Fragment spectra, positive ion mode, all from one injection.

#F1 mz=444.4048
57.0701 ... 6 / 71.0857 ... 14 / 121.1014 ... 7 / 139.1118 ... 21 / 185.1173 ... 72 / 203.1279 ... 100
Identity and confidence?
Composition C26H54NO4+; not identified further. Likely class: Fatty Acyls. Estimated probability 1.00. RT = 2264 s.
Annotated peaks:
  57.0701: C4H9+
  71.0857: C5H11+
  121.1014: C9H13+
  139.1118: C9H15O+
  185.1173: C10H17O3+
  203.1279: C10H19O4+

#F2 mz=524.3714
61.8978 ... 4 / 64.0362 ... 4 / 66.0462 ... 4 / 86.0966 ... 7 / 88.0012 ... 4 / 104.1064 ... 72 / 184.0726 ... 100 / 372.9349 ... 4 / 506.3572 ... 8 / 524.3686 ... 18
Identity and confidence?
Level 3: LPC 18:0 | C26H54NO7P | [M+H]+. Branching and the place of the chain on the backbone are not determined. RT = 2265 s.
Annotated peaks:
  86.0966: C5H12N+
  104.1064: C5H14NO+
  184.0726: C5H15NO4P+
  506.3572: C26H53NO6P+ loss of H2O
  524.3686: C26H55NO7P+ precursor

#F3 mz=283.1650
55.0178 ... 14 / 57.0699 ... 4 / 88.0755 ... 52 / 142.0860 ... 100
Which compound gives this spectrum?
Ion formula probably C14H23N2O4+. Estimated probability 0.74. RT = 2267 s.
Annotated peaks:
  55.0178: C3H3O+
  57.0699: C4H9+
  88.0755: C4H10NO+
  142.0860: C7H12NO2+

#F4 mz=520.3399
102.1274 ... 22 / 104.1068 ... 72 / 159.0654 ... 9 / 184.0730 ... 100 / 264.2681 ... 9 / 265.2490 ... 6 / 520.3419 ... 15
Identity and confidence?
LPC 18:2, C26H50NO7P, [M+H]+; lysophosphatidylcholine by its class-specific fragments. RT = 2268 s.
Annotated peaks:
  102.1274: C6H16N+
  104.1068: C5H14NO+
  159.0654: C7H11O4+
  184.0730: C5H15NO4P+
  264.2681: C18H34N+
  520.3419: C26H51NO7P+ precursor

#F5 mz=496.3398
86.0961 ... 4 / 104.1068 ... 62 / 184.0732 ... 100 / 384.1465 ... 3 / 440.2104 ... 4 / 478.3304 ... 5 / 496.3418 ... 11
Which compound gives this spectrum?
[M+H]+ of LPC 16:0, C24H50NO7P (rule-based lipid annotation). The spectrum gives chain length, not branching or attachment site. RT = 2270 s.
Annotated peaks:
  104.1068: C5H14NO+
  184.0732: C5H15NO4P+
  496.3418: C24H51NO7P+ precursor

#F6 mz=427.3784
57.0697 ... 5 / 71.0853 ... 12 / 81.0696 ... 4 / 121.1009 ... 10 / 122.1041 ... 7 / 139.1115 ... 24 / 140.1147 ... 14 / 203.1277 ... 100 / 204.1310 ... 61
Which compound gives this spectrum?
C26H51O4+; most likely C26H50O4 as [M+H]+. No structure assigned. Estimated probability 0.99. RT = 2272 s.
Candidates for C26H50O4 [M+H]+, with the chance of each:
  bis (2ethylhexyl) sebacate, CCCCC(CC)COC(=O)CCCCCCCCC(=O)OCC(CC)CCCC 0.30
  Dioctyl sebacate, CCCCCCCCOC(=O)CCCCCCCCC(=O)OCCCCCCCC 0.18
  bis(6-methylheptyl) decanedioate, CC(C)CCCCCOC(=O)CCCCCCCCC(=O)OCCCCCC(C)C 0.05
  bis(2-ethylhexyl) 2-ethyloctanedioate, CCCCC(CC)COC(=O)CCCCCC(CC)C(=O)OCC(CC)CCCC 0.04
  something else 0.43
Annotated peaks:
  57.0697: C4H9+
  71.0853: C5H11+
  81.0696: C6H9+
  121.1009: C9H13+
  139.1115: C9H15O+
  203.1277: C10H19O4+

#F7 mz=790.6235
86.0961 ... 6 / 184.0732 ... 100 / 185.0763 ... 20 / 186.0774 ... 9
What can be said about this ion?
Unassigned. RT = 2273 s

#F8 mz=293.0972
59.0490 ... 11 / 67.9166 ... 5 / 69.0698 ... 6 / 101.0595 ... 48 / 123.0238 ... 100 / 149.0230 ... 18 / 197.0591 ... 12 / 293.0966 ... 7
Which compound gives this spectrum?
C19H14FO2+; most likely C19H13FO2 as [M+H]+. No structure assigned. Likely class: Benzene and substituted derivatives. Estimated probability 0.96. RT = 2273 s.
Candidates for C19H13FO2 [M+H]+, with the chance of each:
  (2-fluorophenyl)-(4-phenoxyphenyl)methanone, O=C(c1ccc(Oc2ccccc2)cc1)c1ccccc1F 0.13
  (4-fluorophenyl)-(4-phenoxyphenyl)methanone, O=C(c1ccc(F)cc1)c1ccc(Oc2ccccc2)cc1 0.05
  something else 0.82
Annotated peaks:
  59.0490: C3H7O+
  123.0238: C7H4FO+
  197.0591: C13H9O2+ loss of C6H5F
  293.0966: C19H14FO2+ precursor

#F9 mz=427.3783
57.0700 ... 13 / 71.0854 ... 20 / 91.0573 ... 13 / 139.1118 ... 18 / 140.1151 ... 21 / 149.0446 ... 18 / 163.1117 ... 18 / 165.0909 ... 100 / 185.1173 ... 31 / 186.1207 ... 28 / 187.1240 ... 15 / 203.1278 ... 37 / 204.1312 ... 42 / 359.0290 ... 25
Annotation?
C26H51O4+; most likely C26H50O4 as [M+H]+. No structure assigned. Likely class: Fatty Acyls. Estimated probability 0.98. RT = 2274 s.
Candidates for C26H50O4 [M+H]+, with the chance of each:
  Dioctyl sebacate, CCCCCCCCOC(=O)CCCCCCCCC(=O)OCCCCCCCC 0.25
  bis (2ethylhexyl) sebacate, CCCCC(CC)COC(=O)CCCCCCCCC(=O)OCC(CC)CCCC 0.22
  bis(6-methylheptyl) decanedioate, CC(C)CCCCCOC(=O)CCCCCCCCC(=O)OCCCCCC(C)C 0.04
  something else 0.49
Annotated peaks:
  57.0700: C4H9+
  71.0854: C5H11+
  139.1118: C9H15O+
  163.1117: C11H15O+
  165.0909: C10H13O2+
  185.1173: C10H17O3+
  203.1278: C10H19O4+

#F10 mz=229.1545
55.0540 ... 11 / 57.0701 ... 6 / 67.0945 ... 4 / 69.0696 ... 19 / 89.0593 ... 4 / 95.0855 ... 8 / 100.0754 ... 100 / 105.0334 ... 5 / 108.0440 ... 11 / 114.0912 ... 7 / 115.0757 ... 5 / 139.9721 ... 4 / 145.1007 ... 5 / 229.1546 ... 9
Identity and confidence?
Ion formula probably C11H21N2O3+. Estimated probability 0.81. RT = 2274 s.
Annotated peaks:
  55.0540: C4H7+
  57.0701: C4H9+
  69.0696: C5H9+
  95.0855: C7H11+
  100.0754: C5H10NO+
  105.0334: C7H5O+
  108.0440: C6H6NO+
  114.0912: C6H12NO+
  115.0757: C6H11O2+
  229.1546: C11H21N2O3+ precursor

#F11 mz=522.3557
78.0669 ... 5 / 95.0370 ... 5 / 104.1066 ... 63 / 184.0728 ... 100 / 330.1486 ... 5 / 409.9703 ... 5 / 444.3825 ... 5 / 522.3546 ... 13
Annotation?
Lipid: LPC 18:1 (C26H52NO7P, [M+H]+). The chain is known only by its carbons and double bonds. RT = 2274 s.
Annotated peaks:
  104.1066: C5H14NO+
  184.0728: C5H15NO4P+
  522.3546: C26H53NO7P+ precursor

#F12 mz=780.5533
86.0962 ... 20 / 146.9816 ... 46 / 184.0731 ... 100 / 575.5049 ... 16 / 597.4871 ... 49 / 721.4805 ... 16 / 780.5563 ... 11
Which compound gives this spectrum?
Composition C42H80NNaO8P+; not identified further. Likely class: Glycerophospholipids. Estimated probability 0.99. RT = 2274 s.
Annotated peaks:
  86.0962: C5H12N+
  146.9816: C2H5NaO4P+
  575.5049: C40H65NO+•
  597.4871: C39H65O4+
  780.5563: C42H80NNaO8P+ precursor

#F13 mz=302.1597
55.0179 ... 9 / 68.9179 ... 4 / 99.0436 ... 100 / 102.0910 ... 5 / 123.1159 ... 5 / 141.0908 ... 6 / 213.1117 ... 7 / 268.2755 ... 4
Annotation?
Composition C14H24NO6+; not identified further. Estimated probability 0.99. RT = 2275 s.
Annotated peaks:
  55.0179: C3H3O+
  99.0436: C5H7O2+
  123.1159: C9H15+
  141.0908: C8H13O2+
  213.1117: C11H17O4+ loss of C3H7NO2

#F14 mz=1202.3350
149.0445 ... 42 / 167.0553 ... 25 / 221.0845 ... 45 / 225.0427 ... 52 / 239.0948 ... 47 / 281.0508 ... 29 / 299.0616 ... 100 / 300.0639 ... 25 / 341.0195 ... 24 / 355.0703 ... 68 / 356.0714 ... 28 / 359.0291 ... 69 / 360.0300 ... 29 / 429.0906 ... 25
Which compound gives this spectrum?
Unassigned. RT = 2277 s

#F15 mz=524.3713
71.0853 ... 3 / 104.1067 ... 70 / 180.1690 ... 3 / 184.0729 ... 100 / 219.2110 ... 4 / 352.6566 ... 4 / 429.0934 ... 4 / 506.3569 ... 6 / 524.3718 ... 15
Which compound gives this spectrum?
lysophosphatidylcholine; LPC 18:0; C26H54NO7P; [M+H]+. Branching and the place of the chain on the backbone are not determined. RT = 2277 s.
Annotated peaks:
  104.1067: C5H14NO+
  184.0729: C5H15NO4P+
  524.3718: C26H55NO7P+ precursor

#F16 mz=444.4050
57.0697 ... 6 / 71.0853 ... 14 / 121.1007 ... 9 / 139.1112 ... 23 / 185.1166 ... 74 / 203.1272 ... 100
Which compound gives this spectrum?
Composition C26H54NO4+; not identified further. Likely class: Fatty Acyls. Estimated probability 1.00. RT = 2277 s.
Annotated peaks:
  57.0697: C4H9+
  71.0853: C5H11+
  121.1007: C9H13+
  139.1112: C9H15O+
  185.1166: C10H17O3+
  203.1272: C10H19O4+

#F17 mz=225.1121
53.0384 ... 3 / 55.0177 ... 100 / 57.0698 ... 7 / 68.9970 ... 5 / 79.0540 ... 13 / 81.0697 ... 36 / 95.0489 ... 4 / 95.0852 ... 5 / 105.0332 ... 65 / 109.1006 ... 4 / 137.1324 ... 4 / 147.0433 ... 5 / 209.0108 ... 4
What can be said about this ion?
Composition C12H17O4+; not identified further. Estimated probability 0.99. RT = 2277 s.
Annotated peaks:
  55.0177: C3H3O+
  57.0698: C4H9+
  68.9970: C3HO2+
  79.0540: C6H7+
  81.0697: C6H9+
  95.0489: C6H7O+
  95.0852: C7H11+
  105.0332: C7H5O+
  109.1006: C8H13+
  137.1324: C10H17+ loss of C2O4
  147.0433: C9H7O2+ loss of C3H10O2

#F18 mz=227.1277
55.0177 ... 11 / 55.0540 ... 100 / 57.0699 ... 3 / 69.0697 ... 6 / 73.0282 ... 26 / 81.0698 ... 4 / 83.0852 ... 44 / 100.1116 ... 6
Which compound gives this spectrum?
C12H19O4+; most likely C12H18O4 as [M+H]+. No structure assigned. Estimated probability 0.98. RT = 2278 s.
Candidates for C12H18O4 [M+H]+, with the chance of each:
  1,6-Bis(acryloyloxy)hexane, C=CC(=O)OCCCCCCOC(=O)C=C 0.49
  (3-methyl-5-prop-2-enoyloxypentyl) prop-2-enoate, C=CC(=O)OCCC(C)CCOC(=O)C=C 0.07
  2-prop-2-enoyloxyhexyl prop-2-enoate, C=CC(=O)OCC(CCCC)OC(=O)C=C 0.04
  5-prop-2-enoyloxyhexyl prop-2-enoate, C=CC(=O)OCCCCC(C)OC(=O)C=C 0.04
  something else 0.36
Annotated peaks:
  55.0177: C3H3O+
  55.0540: C4H7+
  69.0697: C5H9+
  73.0282: C3H5O2+
  81.0698: C6H9+
  83.0852: C6H11+

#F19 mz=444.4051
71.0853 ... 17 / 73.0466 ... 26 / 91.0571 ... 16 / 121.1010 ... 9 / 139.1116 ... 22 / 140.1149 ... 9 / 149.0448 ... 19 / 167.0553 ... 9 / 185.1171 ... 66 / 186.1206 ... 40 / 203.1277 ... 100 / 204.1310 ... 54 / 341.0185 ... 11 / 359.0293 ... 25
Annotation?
C26H54NO4+; most likely C26H50O4 as [M+NH4]+. No structure assigned. Likely class: Fatty Acyls. Estimated probability 0.99. RT = 2279 s.
Candidates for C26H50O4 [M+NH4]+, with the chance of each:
  bis (2ethylhexyl) sebacate, CCCCC(CC)COC(=O)CCCCCCCCC(=O)OCC(CC)CCCC 0.30
  Dioctyl sebacate, CCCCCCCCOC(=O)CCCCCCCCC(=O)OCCCCCCCC 0.07
  something else 0.63
Annotated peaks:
  71.0853: C5H11+
  121.1010: C9H13+
  139.1116: C9H15O+
  185.1171: C10H17O3+
  203.1277: C10H19O4+

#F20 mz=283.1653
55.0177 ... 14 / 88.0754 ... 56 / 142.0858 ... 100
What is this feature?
Ion formula probably C14H23N2O4+. Estimated probability 0.74. RT = 2279 s.
Annotated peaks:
  55.0177: C3H3O+
  88.0754: C4H10NO+
  142.0858: C7H12NO2+

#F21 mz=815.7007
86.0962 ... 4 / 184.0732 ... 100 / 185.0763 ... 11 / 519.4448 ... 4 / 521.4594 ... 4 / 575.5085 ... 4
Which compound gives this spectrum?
sphingomyelin; SM 42:1;O2; C47H95N2O6P; [M+H]+. Only the total of carbons and double bonds is known. RT = 2282 s.
Annotated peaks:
  86.0962: C5H12N+
  184.0732: C5H15NO4P+

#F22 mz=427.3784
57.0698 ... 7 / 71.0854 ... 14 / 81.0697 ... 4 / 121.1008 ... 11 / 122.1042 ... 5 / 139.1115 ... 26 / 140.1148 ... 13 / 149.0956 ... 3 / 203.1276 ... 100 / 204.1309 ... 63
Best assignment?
C26H51O4+; most likely C26H50O4 as [M+H]+. No structure assigned. Likely class: Fatty Acyls. Estimated probability 0.99. RT = 2285 s.
Candidates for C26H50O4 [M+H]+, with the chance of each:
  bis (2ethylhexyl) sebacate, CCCCC(CC)COC(=O)CCCCCCCCC(=O)OCC(CC)CCCC 0.30
  Dioctyl sebacate, CCCCCCCCOC(=O)CCCCCCCCC(=O)OCCCCCCCC 0.18
  bis(6-methylheptyl) decanedioate, CC(C)CCCCCOC(=O)CCCCCCCCC(=O)OCCCCCC(C)C 0.05
  bis(2-ethylhexyl) 2-ethyloctanedioate, CCCCC(CC)COC(=O)CCCCCC(CC)C(=O)OCC(CC)CCCC 0.04
  something else 0.43
Annotated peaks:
  57.0698: C4H9+
  71.0854: C5H11+
  81.0697: C6H9+
  121.1008: C9H13+
  139.1115: C9H15O+
  203.1276: C10H19O4+

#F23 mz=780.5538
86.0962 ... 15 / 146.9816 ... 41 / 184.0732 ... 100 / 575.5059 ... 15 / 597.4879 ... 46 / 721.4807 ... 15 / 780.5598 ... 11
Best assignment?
Composition C42H80NNaO8P+; not identified further. Estimated probability 0.99. RT = 2286 s.
Annotated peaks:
  86.0962: C5H12N+
  146.9816: C2H5NaO4P+
  575.5059: C40H65NO+•
  597.4879: C39H65O4+

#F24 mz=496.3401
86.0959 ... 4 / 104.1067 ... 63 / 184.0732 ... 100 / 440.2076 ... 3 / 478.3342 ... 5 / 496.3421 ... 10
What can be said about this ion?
Level 3: LPC 16:0 | C24H50NO7P | [M+H]+. RT = 2286 s.
Annotated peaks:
  86.0959: C5H12N+
  104.1067: C5H14NO+
  184.0732: C5H15NO4P+
  496.3421: C24H51NO7P+ precursor

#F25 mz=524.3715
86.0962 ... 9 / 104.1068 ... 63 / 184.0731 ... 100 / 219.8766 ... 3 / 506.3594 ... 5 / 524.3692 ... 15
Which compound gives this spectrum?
Level 3: LPC 18:0 | C26H54NO7P | [M+H]+. The spectrum gives chain length, not branching or attachment site. RT = 2288 s.
Annotated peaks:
  86.0962: C5H12N+
  104.1068: C5H14NO+
  184.0731: C5H15NO4P+
  506.3594: C26H53NO6P+ loss of H2O
  524.3692: C26H55NO7P+ precursor

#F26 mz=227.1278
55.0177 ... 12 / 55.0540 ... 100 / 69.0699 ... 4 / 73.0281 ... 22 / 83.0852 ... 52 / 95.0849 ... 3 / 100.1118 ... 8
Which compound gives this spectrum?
C12H19O4+; most likely C12H18O4 as [M+H]+. No structure assigned. Estimated probability 0.98. RT = 2289 s.
Candidates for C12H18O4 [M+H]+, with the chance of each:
  1,6-Bis(acryloyloxy)hexane, C=CC(=O)OCCCCCCOC(=O)C=C 0.49
  (3-methyl-5-prop-2-enoyloxypentyl) prop-2-enoate, C=CC(=O)OCCC(C)CCOC(=O)C=C 0.07
  2-prop-2-enoyloxyhexyl prop-2-enoate, C=CC(=O)OCC(CCCC)OC(=O)C=C 0.04
  5-prop-2-enoyloxyhexyl prop-2-enoate, C=CC(=O)OCCCCC(C)OC(=O)C=C 0.04
  something else 0.36
Annotated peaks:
  55.0177: C3H3O+
  55.0540: C4H7+
  69.0699: C5H9+
  73.0281: C3H5O2+
  83.0852: C6H11+

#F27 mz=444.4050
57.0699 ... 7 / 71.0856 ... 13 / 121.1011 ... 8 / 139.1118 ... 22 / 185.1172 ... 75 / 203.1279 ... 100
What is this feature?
Composition C26H54NO4+; not identified further. Likely class: Fatty Acyls. Estimated probability 1.00. RT = 2290 s.
Annotated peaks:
  57.0699: C4H9+
  71.0856: C5H11+
  121.1011: C9H13+
  139.1118: C9H15O+
  185.1172: C10H17O3+
  203.1279: C10H19O4+

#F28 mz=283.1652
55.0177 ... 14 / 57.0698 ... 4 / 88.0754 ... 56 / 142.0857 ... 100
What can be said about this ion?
Ion formula probably C14H23N2O4+. Estimated probability 0.74. RT = 2291 s.
Annotated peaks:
  55.0177: C3H3O+
  88.0754: C4H10NO+
  142.0857: C7H12NO2+

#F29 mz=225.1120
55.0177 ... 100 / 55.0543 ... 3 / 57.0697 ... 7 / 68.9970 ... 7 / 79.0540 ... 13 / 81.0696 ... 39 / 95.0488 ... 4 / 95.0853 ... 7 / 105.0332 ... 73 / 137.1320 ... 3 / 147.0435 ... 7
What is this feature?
Composition C12H17O4+; not identified further. Estimated probability 0.99. RT = 2291 s.
Annotated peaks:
  55.0177: C3H3O+
  57.0697: C4H9+
  68.9970: C3HO2+
  79.0540: C6H7+
  81.0696: C6H9+
  95.0853: C7H11+
  105.0332: C7H5O+
  147.0435: C9H7O2+ loss of C3H10O2

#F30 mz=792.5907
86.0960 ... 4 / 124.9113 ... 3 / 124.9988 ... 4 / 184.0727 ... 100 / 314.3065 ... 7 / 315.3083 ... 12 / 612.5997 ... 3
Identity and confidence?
Level 3: PC O-38:6 | C46H82NO7P | [M+H]+. RT = 2293 s.
Annotated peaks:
  124.9988: C2H6O4P+
  184.0727: C5H15NO4P+

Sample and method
Organism: Homo sapiens
Acquired on: Orbitrap Eclipse
Preparation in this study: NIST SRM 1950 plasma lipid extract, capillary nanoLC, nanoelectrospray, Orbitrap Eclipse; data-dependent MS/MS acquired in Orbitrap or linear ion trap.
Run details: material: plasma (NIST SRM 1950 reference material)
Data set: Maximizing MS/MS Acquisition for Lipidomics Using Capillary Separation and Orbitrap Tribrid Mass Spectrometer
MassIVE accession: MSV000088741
